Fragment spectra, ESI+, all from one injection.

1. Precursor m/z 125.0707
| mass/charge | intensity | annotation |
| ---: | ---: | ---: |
| 107.061 | 1.000 | C6H7N2+ (H2O lost) |
| 95.060 | 0.511 | C5H7N2+ (CH2O lost) |
| 80.050 | 0.506 | C5H6N+ (CH3NO lost) |
| 94.053 | 0.265 | C5H6N2+• |
| 123.056 | 0.198 |  |
| 79.029 | 0.194 | C4H3N2+ (C2H6O lost) |
| 82.053 | 0.165 |  |
| 83.060 | 0.151 | C4H7N2+ (C2H2O lost) |
| 125.072 | 0.140 | precursor |
| 78.034 | 0.109 | C5H4N+ (CH5NO lost) |
Annotation: Ion formula C6H9N2O+; adduct and structure open. Confidence 1.00. Observed at 251 s.

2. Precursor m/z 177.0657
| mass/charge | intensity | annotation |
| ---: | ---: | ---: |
| 121.076 | 1.000 | C7H9N2+ (C2O2 lost) |
| 106.053 | 0.744 | C6H6N2+• |
| 149.072 | 0.680 | C8H9N2O+ (CO lost) |
| 94.065 | 0.608 | C6H8N+ (C3HNO2 lost) |
| 130.065 | 0.355 |  |
| 104.050 | 0.320 | C7H6N+ (C2H3NO2 lost) |
| 70.065 | 0.246 |  |
| 95.024 | 0.224 | C4H3N2O+ (C5H6O lost) |
| 158.061 | 0.176 |  |
| 105.045 | 0.164 | C6H5N2+ (C3H4O2 lost) |
Annotation: Best ion formula, uncertain: C9H9N2O2+. Confidence 0.81. Observed at 254 s.

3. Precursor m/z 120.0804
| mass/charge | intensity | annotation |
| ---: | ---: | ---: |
| 103.054 | 1.000 | C8H7+ (NH3 lost) |
| 120.081 | 0.330 | precursor |
| 105.045 | 0.247 |  |
| 91.054 | 0.197 | C7H7+ (CH3N lost) |
| 77.039 | 0.188 | C6H5+ (C2H5N lost) |
| 93.070 | 0.096 | C7H9+ (HCN lost) |
| 104.058 | 0.089 |  |
| 72.081 | 0.053 |  |
| 80.050 | 0.041 | C5H6N+ (C3H4 lost) |
Annotation: Ion formula C8H10N+; adduct and structure open. Possibly formed in the source. Confidence 1.00. Observed at 260 s.

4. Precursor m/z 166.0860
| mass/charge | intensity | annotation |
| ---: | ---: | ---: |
| 120.081 | 1.000 | C8H10N+ phenylalanine immonium |
| 103.054 | 0.385 | C8H7+ (CH5NO2 lost) |
| 121.084 | 0.157 |  |
| 93.070 | 0.082 | C7H9+ (piece *Cc1ccccc1) |
| 70.065 | 0.062 |  |
| 79.054 | 0.049 | C6H7+ (piece *c1ccccc1) |
| 107.049 | 0.046 | C7H7O+ (C2H5NO lost) |
Annotation: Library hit: Phenylalanine; C9H11NO2; [M+H]+; NC(Cc1ccccc1)C(=O)O. A positional isomer or stereoisomer could give the same spectrum. Observed at 262 s.

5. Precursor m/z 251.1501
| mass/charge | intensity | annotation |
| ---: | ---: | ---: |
| 110.071 | 1.000 | C5H8N3+ |
| 251.151 | 0.556 | precursor |
| 120.081 | 0.373 | C8H10N+ |
| 178.134 | 0.276 | C10H16N3+ (C2H3NO2 lost) |
| 86.097 | 0.231 | C5H12N+ |
| 223.156 | 0.172 | C11H19N4O+ (CO lost) |
| 144.048 | 0.155 |  |
| 166.061 | 0.139 | C7H8N3O2+ (C5H11N lost) |
| 82.053 | 0.107 |  |
| 234.125 | 0.096 | C12H16N3O2+ (NH3 lost) |
Annotation: Ion formula C12H19N4O2+; adduct and structure open. Class: Carboxylic acids and derivatives. Confidence 1.00. Observed at 262 s.

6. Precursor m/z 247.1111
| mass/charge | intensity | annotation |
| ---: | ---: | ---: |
| 183.113 | 1.000 | C9H15N2O2+ (CH4OS lost) |
| 155.118 | 0.178 | C8H15N2O+ (C2H4O2S lost) |
| 110.071 | 0.163 |  |
| 181.097 | 0.135 | C9H13N2O2+ (CH6OS lost) |
| 127.087 | 0.133 | C6H11N2O+ |
| 184.117 | 0.122 |  |
| 144.048 | 0.090 | C6H10NOS+ |
| 120.081 | 0.059 | C8H10N+ |
| 86.097 | 0.059 | C5H12N+ |
| 101.071 | 0.058 | C4H9N2O+ |
Annotation: Ion C10H19N2O3S+, likely [M+H]+ of C10H18N2O3S; structure open. Class: Carboxylic acids and derivatives. Confidence 0.95. Observed at 263 s.

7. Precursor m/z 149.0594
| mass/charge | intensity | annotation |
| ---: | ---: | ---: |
| 103.054 | 1.000 | C8H7+ (CH2O2 lost) |
| 79.054 | 0.687 | C6H7+ (C3H2O2 lost) |
| 82.065 | 0.341 |  |
| 105.045 | 0.202 |  |
| 70.029 | 0.202 |  |
| 121.076 | 0.190 |  |
| 106.065 | 0.189 |  |
| 77.039 | 0.158 | C6H5+ (C3H4O2 lost) |
| 108.068 | 0.157 |  |
| 123.092 | 0.126 |  |
Annotation: Ion formula C9H9O2+; adduct and structure open. Confidence 1.00. Observed at 265 s.

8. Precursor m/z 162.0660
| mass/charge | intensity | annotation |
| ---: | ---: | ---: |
| 120.056 | 1.000 | C6H6N3+ (C2H2O lost) |
| 120.081 | 0.397 |  |
| 162.067 | 0.222 | precursor |
| 103.054 | 0.111 |  |
| 144.056 | 0.092 | C8H6N3+ (H2O lost) |
| 121.059 | 0.087 |  |
Annotation: Ion C8H8N3O+, likely [M+H]+ of C8H7N3O; structure open. Confidence 0.95. Observed at 271 s.
Chance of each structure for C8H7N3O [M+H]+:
  4-Acetylimidazo[4,5-c]pyridine, CC(=O)c1nccc2nc[nH]c12 (0.18)
  1-(7H-pyrrolo[2,3-d]pyrimidin-4-yl)ethanone, CC(=O)c1ncnc2[nH]ccc12 (0.03)
  other (0.79)

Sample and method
Mass spectrometer: maXis
Preparation in this study: Cultures grown in DMBgly, KsB, MM9 or R4 media; extracts analysed by LC-MS/MS on a maXis qTOF.
Medium: R4
Run type: medium control
Study: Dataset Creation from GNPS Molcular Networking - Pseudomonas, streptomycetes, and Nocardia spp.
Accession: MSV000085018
